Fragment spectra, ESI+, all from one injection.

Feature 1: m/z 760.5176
strong (>30%): 601.5161 [C39H69O4+] 599.5045 [C39H67O4+] 576.5073 575.5021 [C37H67O4+] 184.0525
medium (5-30%): 758.5637 757.5917 757.4285 603.5336 [C39H71O4+] 602.5134 [C38H68NO4+] 600.5028 577.5137 339.2781 337.2604 [C20H35NO3+•] 265.2331 263.2209 [C14H31O4+] 245.2095 239.2188 185.0561 163.9846 154.9894 [C6H4O3P+] 109.0720 81.0380
weak (<5%): 758.4604 757.6627 757.5400 757.3962 661.4816 [C36H70O8P+] 623.4964 621.4876 604.5342 377.1905 350.2578 338.2622 121.0724 101.0383 [C8H5+]
-> Fragments are those of a phosphatidylserine. Mass fits PS 34:2, C40H74NO10P, as [M+H]+. Observed at 467 s.

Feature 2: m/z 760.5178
strong (>30%): 601.5203 [C39H69O4+] 599.5012 [C39H67O4+] 576.5057 575.5024 [C37H67O4+] 184.0526
medium (5-30%): 757.6003 757.4382 603.5347 [C39H71O4+] 602.5234 600.5071 577.5142 339.2842 337.2621 313.2648 263.2219 [C14H31O4+] 239.2217 163.9884 123.0895
weak (<5%): 758.5482 604.5353 350.2586 265.2336 245.2108 185.0570 154.9828 137.1066 120.9371 109.0739 95.0538
-> [M+H]+ of PS 34:2, C40H74NO10P (rule-based lipid annotation). Observed at 462 s.

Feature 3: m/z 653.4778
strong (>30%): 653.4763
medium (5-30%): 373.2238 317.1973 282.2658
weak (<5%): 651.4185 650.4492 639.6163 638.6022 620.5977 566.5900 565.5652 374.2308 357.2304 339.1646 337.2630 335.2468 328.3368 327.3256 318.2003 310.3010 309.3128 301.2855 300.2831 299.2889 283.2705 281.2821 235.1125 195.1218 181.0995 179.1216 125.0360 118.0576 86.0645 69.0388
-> Unknown. Observed at 441 s.

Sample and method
Species: Chlorophyllum olivieri
Mass spectrometer: impact HD
Study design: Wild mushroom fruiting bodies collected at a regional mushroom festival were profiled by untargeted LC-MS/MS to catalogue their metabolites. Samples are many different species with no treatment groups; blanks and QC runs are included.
Extract: methanol
Setting: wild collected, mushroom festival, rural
Material: mushroom fruiting body tissue
Data set: Mount Pisgah Mushrooms 2019 Samples
MassIVE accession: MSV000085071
